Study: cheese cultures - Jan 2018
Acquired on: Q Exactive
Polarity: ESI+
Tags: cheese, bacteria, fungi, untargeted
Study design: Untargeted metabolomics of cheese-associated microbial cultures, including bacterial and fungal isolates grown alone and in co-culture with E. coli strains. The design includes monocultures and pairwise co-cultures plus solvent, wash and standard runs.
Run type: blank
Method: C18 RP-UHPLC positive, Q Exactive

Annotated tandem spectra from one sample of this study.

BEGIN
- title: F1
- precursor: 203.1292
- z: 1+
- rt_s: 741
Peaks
64.9855 = 5
80.9046 = 6
105.9735 = 6
109.0764 = 8 C6H9N2+ (C5H6N2 lost)
121.0756 = 10 C7H9N2+ (C4H6N2 lost)
161.0818 = 9 C8H9N4+ (C3H6 lost)
162.1026 = 42 C9H12N3+ (C2H3N lost)
186.1025 = 15 C11H12N3+ (NH3 lost)
194.9454 = 7
203.1293 = 100 C11H15N4+ precursor
END
The ion is C11H15N4+. Estimated probability 0.99.

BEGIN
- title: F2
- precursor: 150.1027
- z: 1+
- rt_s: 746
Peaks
68.0499 = 5 C4H6N+ (C4H6N2 lost)
83.0605 = 3 C4H7N2+ (C4H5N lost)
109.0761 = 23 C6H9N2+ (C2H3N lost)
110.0602 = 5
110.0840 = 21
122.0965 = 6
123.0915 = 4 C7H11N2+ (HCN lost)
133.0760 = 14 C8H9N2+ (NH3 lost)
134.0709 = 3 C7H8N3+ (CH4 lost)
150.1026 = 100 C8H12N3+ precursor
END
The ion is C8H12N3+. Estimated probability 1.00.

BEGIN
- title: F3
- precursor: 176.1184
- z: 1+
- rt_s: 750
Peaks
94.0653 = 3 C6H8N+ (C4H6N2 lost)
134.0711 = 8 C7H8N3+ (C3H6 lost)
135.0661 = 3
135.0918 = 11 C8H11N2+ (C2H3N lost)
136.0868 = 9 C7H10N3+ (C3H4 lost)
136.0991 = 7 C8H12N2+•
148.0867 = 3 C8H10N3+ (C2H4 lost)
158.0715 = 3
159.0662 = 3
176.1183 = 100 C10H14N3+ precursor
END
The ion is C10H14N3+. Estimated probability 0.99.

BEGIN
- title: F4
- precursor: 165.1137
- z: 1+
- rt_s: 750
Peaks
59.0609 = 6 C2H7N2+
83.0606 = 50 C4H7N2+ (C4H6N2 lost)
107.0605 = 8 C6H7N2+ (C2H6N2 lost)
123.0917 = 11 C7H11N2+ (CH2N2 lost)
124.0871 = 100 C6H10N3+ (C2H3N lost)
125.0709 = 8
125.0819 = 29 C5H9N4+ (C3H4 lost)
148.0870 = 44 C8H10N3+ (NH3 lost)
149.0822 = 6 C7H9N4+ (CH4 lost)
165.1134 = 71 C8H13N4+ precursor
END
The ion is C8H13N4+. Estimated probability 1.00.

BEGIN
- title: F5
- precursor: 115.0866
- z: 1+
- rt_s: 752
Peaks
56.0500 = 23 C3H6N+ (C2H5NO lost)
59.0609 = 32 C2H7N2+ (C3H4O lost)
70.0655 = 15 C4H8N+ (CH3NO lost)
73.0471 = 8
73.0763 = 100 C3H9N2+ (C2H2O lost)
74.0604 = 16 C3H8NO+ (C2H3N lost)
74.0967 = 31
91.0574 = 34
96.0810 = 3
115.0869 = 14 C5H11N2O+ precursor
END
Likely formula C5H10N2O ([M+H]+, ion C5H11N2O+). Estimated probability 0.96.

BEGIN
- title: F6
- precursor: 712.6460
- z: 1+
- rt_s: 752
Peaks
57.0704 = 100 C4H9+
71.0858 = 96 C5H11+
81.0701 = 60 C6H9+
85.1013 = 67 C6H13+
95.0856 = 97 C7H11+
109.1012 = 46 C8H13+
439.3783 = 97 C27H51O4+
467.4096 = 82 C29H55O4+
495.4406 = 41 C31H59O4+
523.4722 = 42 C33H63O4+
END
triacylglycerol; TG 40:0; C43H82O6; [M+NH4]+.

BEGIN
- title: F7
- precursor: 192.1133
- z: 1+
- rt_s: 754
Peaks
109.0763 = 8 C6H9N2+ (C4H5NO lost)
110.0603 = 9 C6H8NO+ (C4H6N2 lost)
133.0758 = 11 C8H9N2+ (C2H5NO lost)
149.0820 = 10
150.0664 = 9 C7H8N3O+ (C3H6 lost)
150.1026 = 45 C8H12N3+ (C2H2O lost)
151.0874 = 17 C8H11N2O+ (C2H3N lost)
151.0983 = 26 C9H13NO+•
176.0811 = 9 C9H10N3O+ (CH4 lost)
192.1120 = 100 C10H14N3O+ precursor
END
The ion is C10H14N3O+. Estimated probability 0.98.

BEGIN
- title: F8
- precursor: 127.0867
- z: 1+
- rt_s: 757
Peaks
58.0656 = 10 C3H8N+ (C3H3NO lost)
59.0609 = 64 C2H7N2+ (C4H4O lost)
60.0449 = 8 C2H6NO+ (C4H5N lost)
68.0499 = 13 C4H6N+ (C2H5NO lost)
69.0340 = 26 C4H5O+ (C2H6N2 lost)
85.0762 = 51 C4H9N2+ (C2H2O lost)
86.0602 = 12 C4H8NO+ (C2H3N lost)
86.0966 = 8
99.0919 = 9 C5H11N2+ (CO lost)
127.0867 = 100 C6H11N2O+ precursor
END
Likely formula C6H10N2O ([M+H]+, ion C6H11N2O+). Estimated probability 0.92.
Chance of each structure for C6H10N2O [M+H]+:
- 29% 2,4-dimethyl-4,5-dihydro-1H-pyrimidin-6-one, CC1=NC(C)CC(=O)N1
- 6% 2-methyl-1,4,5,6-tetrahydro-1,3-diazepin-7-one, CC1=NCCCC(=O)N1
- 65% something else
